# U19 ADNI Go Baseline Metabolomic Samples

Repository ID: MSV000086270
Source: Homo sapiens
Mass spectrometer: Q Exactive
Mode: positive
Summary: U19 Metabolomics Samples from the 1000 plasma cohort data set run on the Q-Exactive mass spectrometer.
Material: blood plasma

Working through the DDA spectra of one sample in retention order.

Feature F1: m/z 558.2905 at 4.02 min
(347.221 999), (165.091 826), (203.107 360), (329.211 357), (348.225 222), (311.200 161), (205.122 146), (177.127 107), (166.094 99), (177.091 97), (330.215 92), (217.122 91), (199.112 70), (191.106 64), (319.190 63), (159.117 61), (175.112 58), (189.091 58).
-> C27H44NO11+; most likely C27H40O11 as [M+NH4]+. No structure assigned. (p = 0.98).
Peaks:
- 347.221 C21H31O4+
- 329.211 C21H29O3+
- 319.190 C19H27O4+
- 217.122 C14H17O2+
- 205.122 C13H17O2+
- 203.107 C13H15O2+
- 199.112 C14H15O+
- 191.106 C12H15O2+
- 189.091 C12H13O2+
- 177.127 C12H17O+
- 177.091 C11H13O2+
- 175.112 C12H15O+
- 165.091 C10H13O2+
- 159.117 C12H15+

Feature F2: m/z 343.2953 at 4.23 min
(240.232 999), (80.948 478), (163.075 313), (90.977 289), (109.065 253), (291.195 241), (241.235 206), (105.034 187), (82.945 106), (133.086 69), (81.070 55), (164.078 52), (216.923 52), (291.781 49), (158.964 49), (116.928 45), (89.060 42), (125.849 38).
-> The ion is C19H39N2O3+. Likely class: Carboxylic acids and derivatives. (p = 0.99).
Peaks:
- 240.232 C15H30NO+
- 163.075 C10H11O2+
- 109.065 C7H9O+
- 105.034 C7H5O+
- 81.070 C6H9+

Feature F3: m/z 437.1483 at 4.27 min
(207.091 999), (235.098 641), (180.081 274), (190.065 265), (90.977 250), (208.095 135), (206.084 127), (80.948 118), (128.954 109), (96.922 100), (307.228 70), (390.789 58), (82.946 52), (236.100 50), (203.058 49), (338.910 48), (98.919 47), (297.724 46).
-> Losartan carboxylic acid, CCCCc1nc(Cl)c(C(=O)O)n1Cc1ccc(-c2ccccc2-c2nn[nH]n2)cc1; C22H21ClN6O2, [M+H]+. No standard was run. Likely class: Benzene and substituted derivatives. (p = 0.99).
Chance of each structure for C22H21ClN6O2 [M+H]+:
- Losartan carboxylic acid, CCCCc1nc(Cl)c(C(=O)O)n1Cc1ccc(-c2ccccc2-c2nn[nH]n2)cc1, p=0.99
- not listed, p=0.01
Peaks:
- 235.098 C14H11N4+
- 207.091 C14H11N2+
- 206.084 C14H10N2+•
- 203.058 C8H12ClN2O2+
- 190.065 C14H8N+
- 180.081 C13H10N+

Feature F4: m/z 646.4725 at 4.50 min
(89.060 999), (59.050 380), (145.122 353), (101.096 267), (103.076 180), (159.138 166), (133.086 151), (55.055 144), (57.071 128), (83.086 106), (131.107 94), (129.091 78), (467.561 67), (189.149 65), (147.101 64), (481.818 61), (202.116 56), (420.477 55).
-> C31H68NO12+; most likely C31H64O12 as [M+NH4]+. No structure assigned. Likely class: Organooxygen compounds. (p = 0.97).
Peaks:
- 189.149 C10H21O3+
- 159.138 C9H19O2+
- 147.101 C7H15O3+
- 145.122 C8H17O2+
- 133.086 C6H13O3+
- 131.107 C7H15O2+
- 129.091 C7H13O2+
- 103.076 C5H11O2+
- 101.096 C6H13O+
- 89.060 C4H9O2+
- 83.086 C6H11+
- 59.050 C3H7O+
- 57.071 C4H9+
- 55.055 C4H7+

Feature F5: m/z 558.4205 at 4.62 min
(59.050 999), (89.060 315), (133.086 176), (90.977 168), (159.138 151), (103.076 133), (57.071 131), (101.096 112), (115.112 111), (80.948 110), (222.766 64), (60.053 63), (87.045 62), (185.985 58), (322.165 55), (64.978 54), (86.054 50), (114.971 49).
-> C27H60NO10+; most likely C27H56O10 as [M+NH4]+. No structure assigned. Likely class: Organooxygen compounds. (p = 0.92).
Peaks:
- 159.138 C9H19O2+
- 133.086 C6H13O3+
- 115.112 C7H15O+
- 103.076 C5H11O2+
- 101.096 C6H13O+
- 89.060 C4H9O2+
- 87.045 C4H7O2+
- 59.050 C3H7O+
- 57.071 C4H9+
